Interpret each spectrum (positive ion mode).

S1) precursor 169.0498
- 169.0498 (59) [C8H9O4+ (precursor)]
- 155.0341 (23) [C7H7O4+ (loss of CH2)]
- 142.0584 (8)
- 141.0550 (100) [C7H9O3+ (loss of CO)]
- 126.0315 (19) [C6H6O3+•]
- 123.1171 (34)
- 123.0807 (17)
- 111.0442 (17) [C6H7O2+ (loss of C2H2O2)]
- 109.0650 (31)
- 109.0286 (48) [C6H5O2+ (loss of C2H4O2)]
- 107.0857 (8)
- 95.0856 (9)
- 81.0701 (25) [C6H9+ (loss of C2O4)]
- 69.0703 (9) [C5H9+ (loss of C3O4)]
Ion C8H9O4+, likely [M+H]+ of C8H8O4; structure open. RT = 2.0 min.
Chance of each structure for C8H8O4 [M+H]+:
  0.25 2,6-Dimethoxyquinone, COC1=CC(=O)C=C(OC)C1=O
  0.19 2,5-Dimethoxy-1,4-benzoquinone, COC1=CC(=O)C(OC)=CC1=O
  0.07 2,3-Dimethoxy-1,4-benzoquinone, COC1=C(OC)C(=O)C=CC1=O
  0.04 4,5-dimethoxycyclohexa-3,5-diene-1,2-dione, COC1=CC(=O)C(=O)C=C1OC
  0.03 3,5-dimethoxycyclohexa-3,5-diene-1,2-dione, COC1=CC(=O)C(=O)C(OC)=C1
  0.42 none of these

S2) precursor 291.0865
- 207.0656 (7) [C11H11O4+ (loss of C4H4O2)]
- 179.0707 (4) [C10H11O3+]
- 165.0548 (14) [C9H9O3+]
- 161.0598 (7) [C10H9O2+]
- 147.0443 (18) [C9H7O2+]
- 140.0425 (7)
- 139.0394 (100) [C7H7O3+]
- 124.0477 (4)
- 123.0443 (42) [C7H7O2+]
- 116.0709 (6)
- 86.0965 (3)
- 84.0810 (4)
- 70.0655 (5)
Level 2: epicatechin | C15H14O6 | [M+H]+ | Oc1cc(O)c2c(c1)OC(c1ccc(O)c(O)c1)C(O)C2 The spectrum does not separate it from 3`,4,4`,5,7-Pentahydroxyflavan (Oc1cc(O)c2c(c1)OC(c1ccc(O)c(O)c1)CC2O). RT = 2.0 min

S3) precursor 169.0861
- 169.0861 (6) [C9H13O3+ (precursor)]
- 155.0341 (7)
- 151.0756 (29) [C9H11O2+ (loss of H2O)]
- 141.0550 (30) [C7H9O3+ (loss of C2H4)]
- 123.0807 (42) [C8H11O+ (loss of CH2O2)]
- 111.0443 (60) [C6H7O2+ (loss of C3H6O)]
- 110.0683 (8)
- 109.0650 (100) [C7H9O+ (loss of C2H4O2)]
- 109.0286 (17) [C6H5O2+ (loss of C3H8O)]
- 107.0857 (7) [C8H11+ (loss of CH2O3)]
- 95.0856 (8) [C7H11+ (loss of C2H2O3)]
- 89.0598 (5) [C4H9O2+ (loss of C5H4O)]
- 81.0700 (13) [C6H9+ (loss of C3H4O3)]
- 79.0545 (5) [C6H7+ (loss of C3H6O3)]
The ion is C9H13O3+. RT = 1.9 min

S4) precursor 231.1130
- 231.1128 (21) [C13H15N2O2+ (precursor)]
- 215.0898 (5)
- 214.0865 (32) [C13H12NO2+ (loss of NH3)]
- 189.0743 (4)
- 188.0709 (32) [C11H10NO2+ (loss of C2H5N)]
- 168.0809 (17) [C12H10N+ (loss of CH5NO2)]
- 159.0997 (13)
- 158.0965 (100) [C11H12N+ (loss of C2H3NO2)]
- 154.0652 (6) [C11H8N+ (loss of C2H7NO2)]
- 146.0603 (10) [C9H8NO+ (loss of C4H7NO)]
- 144.0810 (7) [C10H10N+ (loss of C3H5NO2)]
- 130.0655 (17) [C9H8N+ indolylmethyl (quinolinium)]
- 74.0239 (5) [C2H4NO2+]
Level 2: Tetrahydroharman-3-carboxylic acid | C13H14N2O2 | [M+H]+ | CC1NC(C(=O)O)Cc2c1[nH]c1ccccc21. RT = 2.1 min

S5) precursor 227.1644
- 209.1542 (16) [C13H21O2+ (loss of H2O)]
- 182.0817 (17)
- 173.1330 (11) [C13H17+ (loss of 3 H2O)]
- 167.0704 (11)
- 151.1120 (24) [C10H15O+ (loss of C3H8O2)]
- 133.1017 (11) [C10H13+ (loss of C3H10O3)]
- 127.1120 (33) [C8H15O+]
- 125.0237 (21)
- 123.0807 (30) [C8H11O+]
- 109.1014 (100) [C8H13+]
- 99.0442 (16) [C5H7O2+]
- 95.0492 (18) [C6H7O+]
- 71.0495 (11) [C4H7O+]
- 70.0654 (19)
Level 4: C13H23O3+. RT = 2.1 min

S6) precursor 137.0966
- 137.0964 (59) [C9H13O+ (precursor)]
- 128.9510 (69)
- 114.9714 (23)
- 113.9640 (27)
- 110.0602 (20)
- 109.0888 (45)
- 109.0651 (41) [C7H9O+ (loss of C2H4)]
- 108.0809 (33)
- 95.0493 (33) [C6H7O+ (loss of C3H6)]
- 93.0700 (44) [C7H9+ (loss of C2H4O)]
- 91.0543 (32) [C7H7+ (loss of C2H6O)]
- 81.0701 (100) [C6H9+ (loss of C3H4O)]
- 67.0547 (29) [C5H7+ (loss of C4H6O)]
- 55.9349 (30)
The ion is C9H13O+. RT = 1.8 min

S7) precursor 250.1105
- 250.1075 (5)
- 233.0918 (14)
- 207.0769 (5)
- 206.1181 (6)
- 188.0747 (4) [C8H14NO2S+ (loss of C2H6O2)]
- 169.1225 (7) [C10H17O2+ (loss of H3NO2S)]
- 164.0376 (57) [C5H10NO3S+ (loss of C5H10O)]
- 146.0273 (10) [C5H8NO2S+]
- 122.0273 (100) [C3H8NO2S+]
- 118.0324 (9) [C4H8NOS+]
- 111.0807 (4) [C7H11O+]
- 86.0965 (5) [C5H12N+]
- 76.0218 (10) [C2H6NS+]
- 69.0702 (14) [C5H9+]
Ion C10H20NO4S+, likely [M+H]+ of C10H19NO4S; structure open. RT = 1.9 min.
Chance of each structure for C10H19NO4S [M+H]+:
  0.17 N-acetylfelinine*, CC(=O)NC(CSC(C)(C)CCO)C(=O)O
  0.04 CC(=O)NC(CSCCC(C)(C)O)C(=O)O
  0.79 none of these

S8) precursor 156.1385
- 156.1384 (47) [C9H18NO+ (precursor)]
- 128.1437 (100) [C8H18N+ (loss of CO)]
- 125.0028 (67)
- 112.1122 (82) [C7H14N+ (loss of C2H4O)]
- 106.9921 (77)
- 97.1013 (13) [C7H13+ (loss of C2H5NO)]
- 97.0649 (49) [C6H9O+ (loss of C3H9N)]
- 97.0077 (22)
- 95.0856 (29) [C7H11+ (loss of C2H7NO)]
- 78.9972 (16)
- 70.0654 (15) [C4H8N+ (loss of C5H10O)]
- 69.0702 (44) [C5H9+ (loss of C4H9NO)]
- 56.0500 (19) [C3H6N+]
- 55.0547 (13) [C4H7+]
The ion is C9H18NO+. RT = 2.1 min

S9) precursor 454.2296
- 242.1137 (6) [C10H16N3O4+]
- 223.0715 (11) [C10H11N2O4+]
- 214.1275 (10)
- 213.1238 (100) [C10H17N2O3+]
- 116.0709 (25) [C5H10NO2+]
- 114.0552 (12) [C5H8NO2+]
- 101.0711 (24) [C4H9N2O+]
- 86.0603 (5) [C4H8NO+]
- 84.0445 (10) [C4H6NO+]
- 70.0654 (36) [C4H8N+]
The ion is C20H32N5O7+. RT = 1.7 min

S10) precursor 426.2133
- 345.1346 (8) [C19H21O6+ (loss of C2H11NO2)]
- 298.0864 (5)
- 200.1089 (5)
- 168.0741 (10)
- 167.0705 (100) [C9H11O3+]
- 136.0761 (8)
- 120.0813 (6)
- 110.0713 (5)
- 104.0531 (5)
- 86.0966 (10)
- 84.0810 (10)
- 84.0445 (5)
- 72.0813 (5)
- 70.0655 (14)
Ion C21H32NO8+, likely [M+NH4]+ of C21H28O8; structure open. RT = 1.9 min

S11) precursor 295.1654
- 295.1653 (75) [C15H23N2O4+ (precursor)]
- 278.0812 (4)
- 162.0411 (18)
- 137.0795 (10)
- 136.0761 (100) [C8H10NO+]
- 136.0622 (36)
- 134.0815 (12) [C5H12NO3+]
- 119.0495 (7) [C8H7O+]
- 118.0864 (7) [C5H12NO2+]
- 116.0708 (21) [C5H10NO2+]
- 98.0601 (6) [C5H8NO+]
- 96.0444 (48) [C5H6NO+]
- 86.0965 (15) [C5H12N+]
- 72.0811 (18) [C4H10N+]
The ion is C15H23N2O4+. Likely class: Carboxylic acids and derivatives. RT = 2.1 min

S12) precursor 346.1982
- 329.1706 (30) [C15H25N2O6+ (loss of NH3)]
- 283.1665 (13) [C14H23N2O4+ (loss of CH5NO2)]
- 215.0664 (40) [C8H11N2O5+]
- 187.0720 (26) [C7H11N2O4+]
- 185.0924 (22) [C8H13N2O3+]
- 172.0604 (25) [C7H10NO4+]
- 169.0608 (12) [C7H9N2O3+]
- 167.0816 (100) [C8H11N2O2+]
- 116.0707 (13) [C5H10NO2+]
- 114.0552 (41) [C5H8NO2+]
- 113.0711 (25) [C5H9N2O+]
- 86.0965 (13) [C5H12N+]
- 72.0811 (15) [C4H10N+]
- 70.0654 (58) [C4H8N+]
Ion C15H28N3O6+, likely [M+H]+ of C15H27N3O6; structure open. RT = 1.9 min

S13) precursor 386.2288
- 386.2285 (100) [C18H32N3O6+ (precursor)]
- 340.2235 (18) [C17H30N3O4+ (loss of CH2O2)]
- 254.1500 (36) [C12H20N3O3+]
- 156.0769 (22) [C6H10N3O2+]
- 133.0861 (8) [C6H13O3+]
- 112.0871 (5) [C5H10N3+]
- 110.0714 (40) [C5H8N3+]
- 95.0602 (5) [C5H7N2+]
- 89.0598 (12) [C4H9O2+]
- 87.0441 (6) [C4H7O2+]
- 86.0966 (11) [C5H12N+]
- 84.0810 (8) [C5H10N+]
- 72.0811 (7) [C4H10N+]
- 70.0655 (18) [C4H8N+]
Tentative composition C18H32N3O6+. RT = 2.0 min

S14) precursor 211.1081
- 211.1080 (26) [C10H15N2O3+ (precursor)]
- 195.1232 (10)
- 193.9307 (24)
- 193.0978 (49) [C10H13N2O2+ (loss of H2O)]
- 188.9251 (12)
- 187.9173 (10)
- 175.0867 (14) [C10H11N2O+ (loss of 2 H2O)]
- 165.1025 (30) [C9H13N2O+ (loss of CH2O2)]
- 149.0600 (100) [C9H9O2+ (loss of CH6N2O)]
- 147.0921 (17) [C9H11N2+ (loss of CH2O2 + H2O)]
- 113.9638 (11)
- 105.0337 (48) [C7H5O+]
- 96.0445 (11) [C5H6NO+]
- 89.0598 (21) [C4H9O2+]
The ion is C10H15N2O3+. RT = 1.6 min

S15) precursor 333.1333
- 316.1298 (6)
- 270.1237 (6)
- 205.0974 (4)
- 201.1239 (3)
- 188.0710 (12)
- 173.1287 (11)
- 168.0738 (10)
- 167.0704 (100) [C9H11O3+]
- 138.0634 (9)
- 137.0601 (95) [C8H9O2+]
- 132.0811 (3)
- 130.0655 (9)
- 84.0445 (4)
The ion is C18H21O6+. RT = 2.2 min

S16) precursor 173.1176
- 156.1021 (80)
- 155.1069 (100) [C9H15O2+ (loss of H2O)]
- 149.9405 (20)
- 139.0759 (16) [C8H11O2+ (loss of CH6O)]
- 137.0965 (18) [C9H13O+ (loss of 2 H2O)]
- 137.0602 (19)
- 127.0757 (37) [C7H11O2+ (loss of C2H6O)]
- 109.0651 (22) [C7H9O+ (loss of C2H8O2)]
- 99.0442 (35) [C5H7O2+ (loss of C4H10O)]
- 97.0649 (87) [C6H9O+ (loss of C3H8O2)]
- 95.0856 (44) [C7H11+ (loss of C2H6O3)]
- 93.0701 (16) [C7H9+ (loss of C2H8O3)]
- 87.0442 (18) [C4H7O2+ (loss of C5H10O)]
- 83.0493 (17) [C5H7O+ (loss of C4H10O2)]
Ion C9H17O3+, likely [M+H]+ of C9H16O3; structure open. RT = 1.6 min

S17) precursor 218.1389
- 184.1053 (12)
- 183.1020 (100) [C10H15O3+ (loss of H2O + NH3)]
- 165.0912 (29) [C10H13O2+ (loss of 2 H2O + NH3)]
- 155.1068 (14) [C9H15O2+ (loss of CH5NO2)]
- 141.0914 (5) [C8H13O2+ (loss of C2H7NO2)]
- 137.0965 (8) [C9H13O+ (loss of CH7NO3)]
- 127.0757 (7) [C7H11O2+ (loss of C3H9NO2)]
- 125.0600 (5) [C7H9O2+ (loss of C3H11NO2)]
- 123.0807 (8) [C8H11O+ (loss of C2H9NO3)]
- 119.0858 (3)
- 99.0441 (29) [C5H7O2+]
- 95.0856 (3)
Ion C10H20NO4+, likely [M+NH4]+ of C10H16O4; structure open. RT = 1.8 min.
Chance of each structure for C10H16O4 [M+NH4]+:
  0.18 6,9-dioxo-decanoic acid, CC(=O)CCC(=O)CCCCC(=O)O
  0.82 none of these

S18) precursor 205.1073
- 188.0711 (5)
- 187.0968 (25) [C9H15O4+ (loss of H2O)]
- 169.0861 (27) [C9H13O3+ (loss of 2 H2O)]
- 163.9408 (4)
- 152.0791 (5)
- 151.0756 (55) [C9H11O2+ (loss of 3 H2O)]
- 149.0965 (5)
- 146.0604 (6)
- 141.0914 (11) [C8H13O2+ (loss of CH2O2 + H2O)]
- 124.0843 (7)
- 123.0807 (100) [C8H11O+ (loss of CH6O4)]
- 105.0701 (9) [C8H9+]
- 95.0857 (15) [C7H11+]
- 81.0701 (12) [C6H9+]
Ion C9H17O5+, likely [M+H]+ of C9H16O5; structure open. RT = 1.8 min

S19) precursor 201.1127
- 183.1021 (49) [C10H15O3+ (loss of H2O)]
- 165.0913 (33) [C10H13O2+ (loss of 2 H2O)]
- 155.1069 (28) [C9H15O2+ (loss of CH2O2)]
- 141.0914 (15) [C8H13O2+ (loss of C2H4O2)]
- 137.0966 (24) [C9H13O+ (loss of CH2O2 + H2O)]
- 131.9746 (9)
- 127.0757 (18) [C7H11O2+ (loss of C3H6O2)]
- 125.0601 (15) [C7H9O2+ (loss of C3H8O2)]
- 123.0807 (16) [C8H11O+ (loss of C2H6O3)]
- 99.0442 (100) [C5H7O2+]
- 97.0650 (8) [C6H9O+]
- 95.0856 (13) [C7H11+]
- 93.0700 (8) [C7H9+]
- 71.0495 (9) [C4H7O+]
The ion is C10H17O4+. RT = 1.7 min

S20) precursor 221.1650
- 221.1650 (81) [C13H21N2O+ (precursor)]
- 204.1388 (42) [C13H18NO+ (loss of NH3)]
- 204.0656 (8)
- 176.0707 (11)
- 163.1229 (23) [C10H15N2+ (loss of C3H6O)]
- 163.0389 (11)
- 120.0811 (16) [C8H10N+]
- 119.0493 (8) [C8H7O+]
- 91.0542 (24) [C7H7+]
- 89.0598 (13)
- 87.0999 (7)
- 86.0965 (100) [C5H12N+]
- 81.0700 (9) [C6H9+]
- 73.0288 (9)
The ion is C13H21N2O+. RT = 1.9 min

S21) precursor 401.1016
- 383.0899 (11)
- 271.0746 (29) [C11H15N2O4S+]
- 225.0694 (10) [C10H13N2O2S+]
- 209.0462 (14)
- 208.0430 (97) [C10H10NO2S+]
- 182.0273 (86) [C8H8NO2S+]
- 166.0322 (27) [C8H8NOS+]
- 141.0201 (9)
- 140.0168 (100) [C6H6NOS+]
- 116.0709 (8) [C5H10NO2+]
- 86.0965 (22) [C5H12N+]
- 85.0285 (12) [C4H5O2+]
- 72.0811 (13) [C4H10N+]
- 70.0654 (17) [C4H8N+]
Ion C16H21N2O8S+, likely [M+H]+ of C16H20N2O8S; structure open. RT = 1.9 min

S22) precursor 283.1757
- 239.1492 (12) [C10H23O6+ (loss of C2H4O)]
- 177.1124 (7) [C8H17O4+ (*CCOCCOCCOCCO)]
- 133.0863 (38) [C6H13O3+ (*CCOCCOCCO)]
- 97.1013 (6) [C7H13+]
- 95.0856 (10) [C7H11+]
- 93.0700 (7) [C7H9+]
- 89.0598 (100) [C4H9O2+ (*CCOCCO)]
- 87.0442 (9) [C4H7O2+]
- 84.0809 (8)
- 83.0857 (8) [C6H11+]
- 81.0700 (6) [C6H9+]
- 73.0287 (8) [C3H5O2+]
- 69.0703 (11) [C5H9+]
- 57.0704 (11) [C4H9+]
C12H26O7, seen as [M+H]+; assigned to Hexaethylene glycol, OCCOCCOCCOCCOCCOCCO. RT = 1.8 min.
Chance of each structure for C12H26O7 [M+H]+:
  0.92 Hexaethylene glycol, OCCOCCOCCOCCOCCOCCO
  0.08 none of these

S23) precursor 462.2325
- 266.1466 (16)
- 265.1436 (100) [C15H21O4+]
- 248.1362 (6)
- 247.1331 (30) [C15H19O3+]
- 229.1226 (9) [C15H17O2+]
- 203.1073 (10) [C13H15O2+]
- 187.1121 (7) [C13H15O+]
- 175.1120 (6) [C12H15O+]
- 175.0756 (9) [C11H11O2+]
- 165.0913 (7) [C10H13O2+]
- 157.1014 (6) [C12H13+]
- 135.0808 (12) [C9H11O+]
- 86.0964 (6)
- 70.0654 (6)
Ion C21H36NO10+, likely [M+NH4]+ of C21H32O10; structure open. Likely class: Prenol lipids. RT = 1.8 min.
Chance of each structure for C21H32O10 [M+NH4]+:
  0.27 dihydrophaseic acid 4-O-glucoside, CC(C=CC1(O)C2(C)COC1(C)CC(OC1OC(CO)C(O)C(O)C1O)C2)=CC(=O)O
  0.05 CC1C2(OC3OC(CO)C(O)C(O)C3O)CC34CC(=O)OC3(CC(O)C4C)C1(C)CO2
  0.68 none of these

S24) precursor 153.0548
- 153.0548 (13) [C8H9O3+ (precursor)]
- 139.0394 (14)
- 131.9746 (4)
- 125.0600 (28) [C7H9O2+ (loss of CO)]
- 113.9639 (22)
- 111.0443 (6) [C6H7O2+ (loss of C2H2O)]
- 110.0364 (9)
- 107.0857 (6)
- 96.0526 (5)
- 95.0492 (100) [C6H7O+ (loss of C2H2O2)]
- 93.0700 (7)
- 81.0700 (9)
- 73.0651 (4)
- 72.9374 (8)
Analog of 3,4-Dimethoxy-5-hydroxybenzaldehyde (COc1cc(C=O)cc(O)c1OC); mass difference -30.0106, -CH2O. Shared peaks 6, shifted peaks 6. That gives C8H8O3 ([M+H]+). The formula is firmer than the structure. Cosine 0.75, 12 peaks. RT = 2.1 min

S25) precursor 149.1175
- 130.9669 (7)
- 128.0195 (21)
- 123.0807 (5)
- 110.0088 (7)
- 107.9506 (4)
- 105.0337 (11)
- 100.0244 (8)
- 89.9399 (3)
- 89.0598 (6) [C4H9O2+ (loss of C3H8O)]
- 84.0446 (9)
- 82.0139 (5)
- 74.0684 (4)
- 73.0651 (100) [C4H9O+ (loss of C3H8O2)]
- 59.0496 (71) [C3H7O+ (loss of C4H10O2)]
Ion C7H17O3+, likely [M+H]+ of C7H16O3; structure open. RT = 1.7 min

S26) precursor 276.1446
- 276.1442 (21) [C12H22NO6+ (precursor)]
- 217.0973 (23)
- 195.1020 (17) [C11H15O3+ (loss of CH7NO3)]
- 188.0712 (31) [C11H10NO2+ (loss of CH12O4)]
- 162.0399 (61) [C5H8NO5+]
- 146.0603 (19) [C9H8NO+]
- 144.0811 (48) [C10H10N+]
- 141.0914 (17) [C8H13O2+]
- 116.0345 (100) [C4H6NO3+]
- 109.0650 (23) [C7H9O+]
- 99.0442 (16) [C5H7O2+]
- 84.0809 (17) [C5H10N+]
- 70.0654 (17) [C4H8N+]
- 70.0291 (17) [C3H4NO+]
Ion C12H22NO6+, likely [M+H]+ of C12H21NO6; structure open. RT = 2.1 min.
Chance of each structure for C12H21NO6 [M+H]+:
  0.06 CCCCCC(O)CC(=O)NC(CC(=O)O)C(=O)O (in silico)
  0.05 O=C(O)CC(NC(=O)CCCCCCCO)C(=O)O (in silico)
  0.04 CCCCCCC(O)C(=O)NC(CC(=O)O)C(=O)O (in silico)
  0.85 none of these

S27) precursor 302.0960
- 302.0957 (33) [C15H16N3O2S+ (precursor)]
- 269.1160 (7)
- 169.0513 (4)
- 168.0479 (34) [C8H10NOS+]
- 167.0705 (8)
- 154.0864 (13) [C8H12NO2+]
- 138.0635 (4)
- 137.0839 (7)
- 137.0601 (100) [C8H9O2+]
- 136.0761 (7) [C8H10NO+]
- 135.0556 (20) [C7H7N2O+]
- 107.0493 (4)
Ion C15H16N3O2S+, likely [M+H]+ of C15H15N3O2S; structure open. RT = 2.0 min.
Chance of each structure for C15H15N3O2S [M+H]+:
  0.34 Cc1c[nH]c(CSc2nc3ccc(O)cc3[nH]2)c(C)c1=O
  0.06 COc1ccnc(CSc2nc3ccc(O)cc3[nH]2)c1C (in silico)
  0.60 none of these

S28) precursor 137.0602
- 137.0601 (100) [C8H9O2+ (precursor)]
- 128.9510 (6)
- 122.0365 (13) [C7H6O2+•]
- 121.0652 (3)
- 114.9712 (1)
- 113.9637 (2)
- 110.0604 (1)
- 95.0492 (1) [C6H7O+ (loss of C2H2O)]
- 94.0414 (4) [C6H6O+•]
- 93.0699 (2) [C7H9+ (loss of CO2)]
- 91.0542 (5) [C7H7+ (loss of CH2O2)]
- 81.0700 (2) [C6H9+ (loss of C2O2)]
- 79.0545 (2) [C6H7+ (loss of C2H2O2)]
- 55.9349 (2)
The ion is C8H9O2+. RT = 2.0 min

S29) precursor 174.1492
- 174.1492 (47) [C9H20NO2+ (precursor)]
- 166.0197 (17)
- 157.1418 (11)
- 156.1384 (100) [C9H18NO+ (loss of H2O)]
- 156.1020 (57)
- 128.1437 (11) [C8H18N+ (loss of CH2O2)]
- 125.0028 (10)
- 106.9921 (9)
- 97.0649 (17) [C6H9O+ (loss of C3H11NO)]
- 95.0856 (10) [C7H11+ (loss of C2H9NO2)]
- 93.0699 (10) [C7H9+ (loss of C2H11NO2)]
- 87.0441 (18) [C4H7O2+ (loss of C5H13N)]
- 72.0811 (17) [C4H10N+]
- 69.0702 (24) [C5H9+]
The ion is C9H20NO2+. RT = 2.1 min.
Chance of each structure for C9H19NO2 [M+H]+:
  0.19 9-aminononanoic acid, NCCCCCCCCC(=O)O
  0.81 none of these

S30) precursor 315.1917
- 315.1916 (100) [C15H27N2O5+ (precursor)]
- 297.1811 (8) [C15H25N2O4+ (loss of H2O)]
- 279.1705 (8) [C15H23N2O3+ (loss of 2 H2O)]
- 261.1599 (6) [C15H21N2O2+ (loss of 3 H2O)]
- 237.1600 (6) [C13H21N2O2+ (loss of C2H6O3)]
- 219.1493 (6) [C13H19N2O+ (loss of C2H8O4)]
- 173.1287 (9) [C8H17N2O2+]
- 149.0599 (4) [C9H9O2+]
- 125.0236 (3) [C6H5O3+]
- 116.0708 (17) [C5H10NO2+]
- 89.0597 (2) [C4H9O2+]
- 87.0442 (10) [C4H7O2+]
- 86.0965 (4) [C5H12N+]
- 70.0655 (3) [C4H8N+]
Tentative composition C15H27N2O5+. RT = 2.0 min

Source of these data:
Species: Homo sapiens
MS platform: Q Exactive
Study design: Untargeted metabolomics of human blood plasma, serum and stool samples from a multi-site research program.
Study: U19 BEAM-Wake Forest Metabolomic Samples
